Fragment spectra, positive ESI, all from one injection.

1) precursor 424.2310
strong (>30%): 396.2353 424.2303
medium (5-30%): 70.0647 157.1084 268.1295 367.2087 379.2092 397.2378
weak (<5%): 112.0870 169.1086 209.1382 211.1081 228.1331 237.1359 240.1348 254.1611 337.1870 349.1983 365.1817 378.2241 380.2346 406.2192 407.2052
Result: Ion C18H30N7O5+, likely [M+H]+ of C18H29N7O5; structure open. Class: Carboxylic acids and derivatives. Confidence 0.99.
Candidates for C18H29N7O5 [M+H]+, with the chance of each: N=C(N)NCCCC1NC(=O)C2CCCN2C(=O)C2CC(O)CN2C(=O)CNC1=O (in silico), p=18% | N=C(N)NCCCC1NC(=O)C2CC(O)CN2C(=O)CNC(=O)C2CCCN2C1=O (in silico), p=4% | something else, p=78%
Assigned peaks: 424.2303 precursor | 396.2353 C17H30N7O4+ (loss of CO) | 379.2092 C17H27N6O4+ (loss of CH3NO) | 367.2087 C16H27N6O4+ (loss of C2H3NO) | 268.1295 C12H18N3O4+ | 169.1086 C7H13N4O+ | 157.1084 C6H13N4O+ | 112.0870 C5H10N3+ | 70.0647 C4H8N+

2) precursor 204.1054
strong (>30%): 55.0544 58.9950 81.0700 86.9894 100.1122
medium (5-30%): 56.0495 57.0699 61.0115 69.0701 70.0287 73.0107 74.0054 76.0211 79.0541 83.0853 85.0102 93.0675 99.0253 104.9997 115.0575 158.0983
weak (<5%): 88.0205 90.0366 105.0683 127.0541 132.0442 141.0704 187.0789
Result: Ion C9H18NO2S+, likely [M+H]+ of C9H17NO2S; structure open. Class: Carboxylic acids and derivatives. Confidence 0.95.
Candidates for C9H17NO2S [M+H]+, with the chance of each: 2-pentyl-1,3-thiazolidine-4-carboxylic acid, CCCCCC1NC(C(=O)O)CS1, p=27% | 2-pentan-2-yl-1,3-thiazolidine-4-carboxylic acid, CCCC(C)C1NC(C(=O)O)CS1, p=12% | CC(C)CCC1NC(C(=O)O)CS1 (in silico), p=4% | CCC(C)CC1NC(C(=O)O)CS1 (in silico), p=3% | something else, p=54%
Assigned peaks: 115.0575 C6H11S+ (loss of C3H7NO2) | 104.9997 C3H5O2S+ (loss of C6H13N) | 100.1122 C6H14N+ | 99.0253 C5H7S+ | 90.0366 C3H8NS+ | 88.0205 C3H6NS+ | 86.9894 C3H3OS+ | 85.0102 C4H5S+ | 83.0853 C6H11+ | 81.0700 C6H9+ | 79.0541 C6H7+ | 76.0211 C2H6NS+ | 74.0054 C2H4NS+ | 73.0107 C3H5S+ | 70.0287 C3H4NO+ | 69.0701 C5H9+ | 61.0115 C2H5S+ | 58.9950 C2H3S+ | 57.0699 C4H9+ | 56.0495 C3H6N+ | 55.0544 C4H7+

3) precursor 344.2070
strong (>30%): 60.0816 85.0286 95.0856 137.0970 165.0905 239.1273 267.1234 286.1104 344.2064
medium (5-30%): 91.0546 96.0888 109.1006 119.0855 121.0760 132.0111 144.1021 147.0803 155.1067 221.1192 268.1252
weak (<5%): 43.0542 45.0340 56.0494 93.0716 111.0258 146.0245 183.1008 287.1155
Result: CAR 10:2;O2, C17H29NO6, [M+H]+; acylcarnitine by its class-specific fragments. Only the carbons, unsaturation and extra oxygens of the chain are known.
Assigned peaks: 344.2064 precursor | 267.1234 C14H19O5+ (loss of C3H11NO) | 239.1273 C13H19O4+ | 165.0905 C10H13O2+ | 155.1067 C9H15O2+ | 147.0803 C10H11O+ | 144.1021 C7H14NO2+ | 119.0855 C9H11+ | 109.1006 C8H13+ | 95.0856 C7H11+ | 91.0546 C7H7+ | 85.0286 C4H5O2+ | 60.0816 C3H10N+

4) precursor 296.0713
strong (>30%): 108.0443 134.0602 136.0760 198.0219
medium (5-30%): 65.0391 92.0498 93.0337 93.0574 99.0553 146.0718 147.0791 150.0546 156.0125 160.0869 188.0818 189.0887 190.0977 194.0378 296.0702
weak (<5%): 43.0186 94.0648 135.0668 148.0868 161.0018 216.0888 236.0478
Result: Putatively Acetyl-sulfamethoxazole (C12H13N3O4S, [M+H]+): CC(=O)Nc1ccc(S(=O)(=O)Nc2cc(C)on2)cc1.
Assigned peaks: 296.0702 precursor | 236.0478 C10H10N3O2S+ (loss of C2H4O2) | 198.0219 C8H8NO3S+ from *S(=O)(=O)c1ccc(NC(C)=O)cc1 | 194.0378 C8H8N3OS+ | 190.0977 C10H12N3O+ | 188.0818 C10H10N3O+ | 161.0018 C4H5N2O3S+ from *S(=O)(=O)Nc1cc(C)on1 | 160.0869 C9H10N3+ | 150.0546 C8H8NO2+ | 148.0868 C8H10N3+ | 146.0718 C8H8N3+ | 136.0760 C8H10NO+ from *c1ccc(NC(C)=O)cc1 | 134.0602 C8H8NO+ from *c1ccc(NC(C)=O)cc1 | 108.0443 C6H6NO+ | 99.0553 C4H7N2O+ from *Nc1cc(C)on1 | 94.0648 C6H8N+ | 93.0574 C6H7N+• | 93.0337 C6H5O+ | 92.0498 C6H6N+ | 65.0391 C5H5+

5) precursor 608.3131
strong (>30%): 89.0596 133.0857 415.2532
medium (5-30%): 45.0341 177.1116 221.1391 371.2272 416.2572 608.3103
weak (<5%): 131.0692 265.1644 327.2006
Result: Ion C24H50NO16+, likely [M+NH4]+ of C24H46O16; structure open. Class: Organooxygen compounds. Confidence 0.93.
Candidates for C24H46O16 [M+NH4]+, with the chance of each: O=C(O)C1OC(OCCOCCOCCOCCOCCOCCOCCOCCOCCO)C(O)C(O)C1O (in silico), p=18% | something else, p=82%
Assigned peaks: 608.3103 precursor | 415.2532 C18H39O10+ | 371.2272 C16H35O9+ | 327.2006 C14H31O8+ | 177.1116 C8H17O4+ | 133.0857 C6H13O3+ | 89.0596 C4H9O2+ | 45.0341 C2H5O+

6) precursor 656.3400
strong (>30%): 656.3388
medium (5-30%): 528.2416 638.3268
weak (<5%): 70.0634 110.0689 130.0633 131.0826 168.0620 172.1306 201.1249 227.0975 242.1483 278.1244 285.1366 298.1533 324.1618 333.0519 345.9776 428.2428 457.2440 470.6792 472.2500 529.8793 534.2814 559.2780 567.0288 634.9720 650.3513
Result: No confident match or formula.

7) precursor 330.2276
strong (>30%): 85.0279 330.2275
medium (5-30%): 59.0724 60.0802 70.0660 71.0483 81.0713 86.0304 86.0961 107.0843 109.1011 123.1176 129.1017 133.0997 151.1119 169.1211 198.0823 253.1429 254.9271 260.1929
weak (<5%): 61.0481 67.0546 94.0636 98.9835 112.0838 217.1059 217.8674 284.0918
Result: CAR 10:1;O, C17H31NO5, [M+H]+; acylcarnitine by its class-specific fragments. Only the carbons, unsaturation and extra oxygens of the chain are known.
Assigned peaks: 330.2275 precursor | 253.1429 C14H21O4+ (loss of C3H11NO) | 217.1059 C10H17O5+ | 151.1119 C10H15O+ | 123.1176 C9H15+ | 109.1011 C8H13+ | 86.0961 C5H12N+ | 85.0279 C4H5O2+ | 71.0483 C4H7O+ | 60.0802 C3H10N+

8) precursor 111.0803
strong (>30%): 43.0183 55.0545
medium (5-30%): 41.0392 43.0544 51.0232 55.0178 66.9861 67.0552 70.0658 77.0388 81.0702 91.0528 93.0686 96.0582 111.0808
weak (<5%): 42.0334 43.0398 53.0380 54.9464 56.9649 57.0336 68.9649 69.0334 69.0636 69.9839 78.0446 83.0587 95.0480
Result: Ion C7H11O+, likely [M+H]+ of C7H10O; structure open. Confidence 0.92.
Assigned peaks: 111.0808 precursor | 81.0702 C6H9+ (loss of CH2O) | 77.0388 C6H5+ (loss of CH6O) | 69.0334 C4H5O+ (loss of C3H6) | 55.0545 C4H7+ (loss of C3H4O) | 55.0178 C3H3O+ (loss of C4H8) | 53.0380 C4H5+ (loss of C3H6O) | 51.0232 C4H3+ (loss of C3H8O) | 43.0544 C3H7+ (loss of C4H4O) | 43.0183 C2H3O+ (loss of C5H8) | 41.0392 C3H5+ (loss of C4H6O)

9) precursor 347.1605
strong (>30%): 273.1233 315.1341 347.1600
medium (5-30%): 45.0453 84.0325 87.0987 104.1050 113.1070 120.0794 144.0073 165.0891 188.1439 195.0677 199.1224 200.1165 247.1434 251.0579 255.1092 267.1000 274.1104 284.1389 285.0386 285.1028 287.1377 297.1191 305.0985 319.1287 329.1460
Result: Ion C18H23N2O5+, likely [M+H]+ of C18H22N2O5; structure open. Confidence 0.78.
Assigned peaks: 347.1600 precursor | 319.1287 C16H19N2O5+ (loss of C2H4) | 315.1341 C17H19N2O4+ (loss of CH4O) | 287.1377 C16H19N2O3+ (loss of C2H4O2) | 274.1104 C18H14N2O+• | 273.1233 C15H17N2O3+ (loss of C3H6O2) | 255.1092 C12H17NO5+• | 247.1434 C14H19N2O2+ | 199.1224 C13H15N2+ | 188.1439 C13H18N+ | 113.1070 C6H13N2+

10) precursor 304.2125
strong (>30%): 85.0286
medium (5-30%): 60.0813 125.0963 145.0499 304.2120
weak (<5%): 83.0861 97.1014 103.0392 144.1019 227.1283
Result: acylcarnitine; CAR 8:0;O; C15H29NO5; [M+H]+. The places of the oxygens and of any double bond are not determined.
Assigned peaks: 304.2120 precursor | 227.1283 C12H19O4+ (loss of C3H11NO) | 145.0499 C6H9O4+ | 144.1019 C7H14NO2+ | 125.0963 C8H13O+ | 103.0392 C4H7O3+ | 97.1014 C7H13+ | 85.0286 C4H5O2+ | 60.0813 C3H10N+

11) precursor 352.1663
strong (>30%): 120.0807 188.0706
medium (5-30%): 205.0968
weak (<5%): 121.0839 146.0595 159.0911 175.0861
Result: Level 2: H-phe-trp-oh | C20H21N3O3 | [M+H]+ | NC(Cc1ccccc1)C(=O)NC(Cc1c[nH]c2ccccc12)C(=O)O Isomers are not excluded. Belongs to Organic acids and derivatives > Carboxylic acids and derivatives.
Assigned peaks: 205.0968 C11H13N2O2+ from *NC(Cc1c[nH]c2ccccc12)C(=O)O | 188.0706 C11H10NO2+ from *C(Cc1c[nH]c2ccccc12)C(=O)O | 175.0861 C10H11N2O+ | 159.0911 C10H11N2+ tryptophan immonium | 146.0595 C9H8NO+ | 120.0807 C8H10N+ phenylalanine immonium

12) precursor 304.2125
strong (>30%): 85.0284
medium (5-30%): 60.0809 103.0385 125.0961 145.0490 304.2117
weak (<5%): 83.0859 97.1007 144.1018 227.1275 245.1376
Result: Level 3: CAR 8:0;O | C15H29NO5 | [M+H]+. The places of the oxygens and of any double bond are not determined.
Assigned peaks: 304.2117 precursor | 145.0490 C6H9O4+ | 144.1018 C7H14NO2+ | 125.0961 C8H13O+ | 103.0385 C4H7O3+ | 85.0284 C4H5O2+ | 60.0809 C3H10N+

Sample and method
Organism or sample type: Homo sapiens
MS platform: 6545 Q-TOF LC/MS
Dose: 50 uL injection
Study: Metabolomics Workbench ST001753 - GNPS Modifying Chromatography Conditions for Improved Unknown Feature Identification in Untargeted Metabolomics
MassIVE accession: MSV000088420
